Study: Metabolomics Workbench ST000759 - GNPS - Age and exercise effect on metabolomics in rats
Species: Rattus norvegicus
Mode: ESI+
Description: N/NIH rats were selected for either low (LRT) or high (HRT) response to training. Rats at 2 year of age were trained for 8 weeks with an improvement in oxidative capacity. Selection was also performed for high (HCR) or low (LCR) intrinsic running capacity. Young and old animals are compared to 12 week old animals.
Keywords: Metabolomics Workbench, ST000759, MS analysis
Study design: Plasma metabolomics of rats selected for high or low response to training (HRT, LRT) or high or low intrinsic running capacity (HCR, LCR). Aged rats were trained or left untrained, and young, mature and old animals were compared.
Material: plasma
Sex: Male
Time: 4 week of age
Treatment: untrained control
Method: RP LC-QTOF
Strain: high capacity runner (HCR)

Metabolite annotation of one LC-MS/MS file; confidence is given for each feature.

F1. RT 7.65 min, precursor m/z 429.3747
149.0938 13
163.1108 43 C11H15O+
165.0905 187 C10H13O2+
175.1119 14 C12H15O+
177.0907 21 C11H13O2+
191.1073 29 C12H15O2+
205.1193 30
219.1381 19 C14H19O2+
233.1538 15 C15H21O2+
275.1960 11
303.2324 14 C20H31O2+
317.2436 12
411.3581 13
429.3731 999 C29H49O2+ (precursor)
Identity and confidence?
Ion formula C29H49O2+; adduct and structure open. Likely class: Prenol lipids.
Candidates, with the chance of each: 12% Cc1c(C)c2c(c(C)c1O)C=CC(C)(CCCC(C)CCCC(C)CCCC(C)C)O2 as [M+H]+; 9% Tocopherylquinone, CC1=C(C)C(=O)C(CCC(C)(O)CCCC(C)CCCC(C)CCCC(C)C)=C(C)C1=O as [M+H-H2O]+; 4% Cc1c(C)c2c(c(C)c1O)CCC(C)(CCCC(C)CCCC(C)CCCC(C)(C)O)O2 as [M+H-H2O]+; 3% 13-hydroxy-alpha-tocopherol, Cc1c(C)c2c(c(C)c1O)CCC(C)(CCCC(C)CCCC(C)CCCC(C)CO)O2 as [M+H-H2O]+; 72% something else

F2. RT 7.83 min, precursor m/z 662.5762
121.1004 19
265.2576 26
271.2386 44
289.2528 73 C20H33O+
313.2691 49
335.2514 36
337.2737 194 C21H37O3+
339.2886 842 C21H39O3+
363.2928 213 C26H37N+•
365.3045 44 C23H41O3+
367.3234 19
627.5336 554 C41H71O4+ loss of H2O + NH3
645.5483 382 C41H73O5+ loss of NH3
662.5771 999 C41H76NO5+ (precursor)
Best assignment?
Ion formula C41H76NO5+; adduct and structure open. Likely class: Glycerolipids.

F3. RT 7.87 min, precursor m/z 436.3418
71.0862 25
88.1120 22
113.1320 38 C8H17+
149.0226 530 C8H5O3+
167.0328 94 C8H7O4+
261.1529 55
279.1588 96 C16H23O4+
391.2862 647 C24H39O4+ loss of C2H7N
419.3177 25
436.3406 999 C26H46NO4+ (precursor)
What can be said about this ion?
C26H46NO4+; most likely C26H42O4 as [M+NH4]+. No structure assigned. Likely class: Benzene and substituted derivatives.

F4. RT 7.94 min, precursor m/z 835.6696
184.0725 7
652.6016 101
776.5935 195 C44H84NNaO6P+ loss of C3H9N
835.6653 999 C47H93N2NaO6P+ (precursor)
Identity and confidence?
Lipid SM 42:2;O2 (C47H93N2O6P, [M+Na]+); chains and positions are not fixed.

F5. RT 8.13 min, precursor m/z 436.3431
71.0853 21
88.1122 35
107.0482 40 C7H7O+
113.1308 32
149.0225 624 C8H5O3+
167.0334 135 C8H7O4+
167.0723 22
261.1546 71
279.1624 148
353.2146 20
391.2835 768 C24H39O4+ loss of C2H7N
401.2332 29
419.3517 69
436.3434 999 C26H46NO4+ (precursor)
Identity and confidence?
C26H46NO4+; most likely C26H42O4 as [M+NH4]+. No structure assigned. Likely class: Benzene and substituted derivatives.

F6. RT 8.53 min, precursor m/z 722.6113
161.1317 26
282.2786 52 C18H36NO+
301.2163 46 C20H29O2+
319.2264 87 C20H31O3+
369.3516 999 C27H45+
687.5740 123 C47H75O3+ loss of H2O + NH3
705.5010 46
722.6041 754 C47H80NO4+ (precursor)
Best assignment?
Lipid CE 20:4;O2 (C47H76O4, [M+NH4]+); chains and positions are not fixed.

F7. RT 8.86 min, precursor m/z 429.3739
88.1134 27
102.1289 16
149.0934 12
163.1124 38 C11H15O+
165.0909 204 C10H13O2+
177.0918 28 C11H13O2+
191.1050 34
205.1217 32 C13H17O2+
219.1379 25 C14H19O2+
247.1678 12 C16H23O2+
383.3368 14
401.3376 14
411.3653 14 C29H47O+ loss of H2O
429.3743 999 C29H49O2+ (precursor)
Identity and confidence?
Ion formula C29H49O2+; adduct and structure open. Likely class: Prenol lipids.
Candidates, with the chance of each: 12% Cc1c(C)c2c(c(C)c1O)C=CC(C)(CCCC(C)CCCC(C)CCCC(C)C)O2 as [M+H]+; 9% Tocopherylquinone, CC1=C(C)C(=O)C(CCC(C)(O)CCCC(C)CCCC(C)CCCC(C)C)=C(C)C1=O as [M+H-H2O]+; 4% Cc1c(C)c2c(c(C)c1O)CCC(C)(CCCC(C)CCCC(C)CCCC(C)(C)O)O2 as [M+H-H2O]+; 3% 13-hydroxy-alpha-tocopherol, Cc1c(C)c2c(c(C)c1O)CCC(C)(CCCC(C)CCCC(C)CCCC(C)CO)O2 as [M+H-H2O]+; 72% something else

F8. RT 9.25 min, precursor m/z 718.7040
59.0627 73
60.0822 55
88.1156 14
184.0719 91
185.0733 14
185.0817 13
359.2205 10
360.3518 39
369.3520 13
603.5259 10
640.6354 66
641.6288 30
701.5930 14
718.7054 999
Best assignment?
Unknown.

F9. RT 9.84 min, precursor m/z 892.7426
285.2407 21 C17H33O3+
313.2741 20 C19H37O3+
547.4732 252 C35H63O4+
571.4725 105 C37H63O4+
573.4873 113 C37H65O4+
575.5043 105 C37H67O4+
595.4725 62 C39H63O4+
597.4872 25 C39H65O4+
619.4718 70 C41H63O4+
623.5069 19 C41H67O4+
625.5175 26 C41H69O4+
647.5049 61 C43H67O4+
875.7136 107 C57H95O6+ loss of NH3
892.7383 999 C57H98NO6+ (precursor)
Identity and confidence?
triacylglycerol; TG 54:8; C57H94O6; [M+NH4]+. Only the total of carbons and double bonds is known.

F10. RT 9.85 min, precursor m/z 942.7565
201.1629 16 C15H21+
267.2104 14 C20H27+
285.2212 15 C20H29O+
293.2252 10
311.2372 18 C22H31O+
313.2741 57 C19H37O3+
597.4888 253 C39H65O4+
621.4874 28 C41H65O4+
623.5038 281 C41H67O4+
625.5179 12 C41H69O4+
669.4885 78 C45H65O4+
925.7285 75 C61H97O6+ loss of NH3
939.7452 9
942.7543 999 C61H100NO6+ (precursor)
What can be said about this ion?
Lipid: TG 58:11 (C61H96O6, [M+NH4]+).

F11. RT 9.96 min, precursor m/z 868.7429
285.2405 12
293.2260 12
311.2371 25 C22H31O+
313.2732 15
523.4730 381 C33H63O4+
547.4725 26 C35H63O4+
549.4892 121 C35H65O4+
569.4566 15
595.4728 114 C39H63O4+
597.4852 17 C39H65O4+
601.5193 21 C39H69O4+
623.5042 93 C41H67O4+
851.7144 84 C55H95O6+ loss of NH3
868.7398 999 C55H98NO6+ (precursor)
Best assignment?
[M+NH4]+ of TG 52:6, C55H94O6 (rule-based lipid annotation).

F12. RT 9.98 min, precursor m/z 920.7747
285.2216 56 C20H29O+
287.2378 63 C20H31O+
337.2744 126 C21H37O3+
339.2899 59 C21H39O3+
573.4895 97 C37H65O4+
575.5043 188 C37H67O4+
599.5031 580 C39H67O4+
601.5187 536 C39H69O4+
621.4895 229 C41H65O4+
623.5038 443 C41H67O4+
625.5209 99 C41H69O4+
647.5049 102 C43H67O4+
903.7460 487 C59H99O6+ loss of NH3
920.7707 999 C59H102NO6+ (precursor)
Annotation?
[M+NH4]+ of TG 56:8, C59H98O6 (rule-based lipid annotation). Sum composition; the individual chains are not resolved.

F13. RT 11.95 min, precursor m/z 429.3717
88.1125 18
102.1281 17
149.0951 15 C10H13O+
163.1109 35 C11H15O+
165.0905 183 C10H13O2+
175.1122 13 C12H15O+
177.0902 23 C11H13O2+
191.1066 24 C12H15O2+
205.1216 27 C13H17O2+
219.1370 20 C14H19O2+
233.1534 10 C15H21O2+
401.3411 16 C27H45O2+ loss of C2H4
411.3611 15 C29H47O+ loss of H2O
429.3741 999 C29H49O2+ (precursor)
What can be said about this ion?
Ion formula C29H49O2+; adduct and structure open. Likely class: Prenol lipids.
Candidates for C29H48O2 [M+H]+, with the chance of each: 27% Cc1c(C)c2c(c(C)c1O)C=CC(C)(CCCC(C)CCCC(C)CCCC(C)C)O2; 4% C=C(C)C(CCC(C)CCCC(C)C)CCC1(C)CCc2c(C)c(O)c(C)c(C)c2O1; 69% something else

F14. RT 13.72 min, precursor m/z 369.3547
88.1125 53
95.0864 19 C7H11+
102.1281 23
119.0848 21 C9H11+
133.0999 23
135.1162 38 C10H15+
147.1165 65 C11H15+
149.1318 25 C11H17+
161.1319 66 C12H17+
175.1488 29 C13H19+
215.1776 26
243.2087 25
259.2414 20 C19H31+
369.3519 999 C27H45+ (precursor)
Which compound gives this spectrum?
Ion formula C27H45+; adduct and structure open. Likely class: Steroids and steroid derivatives.
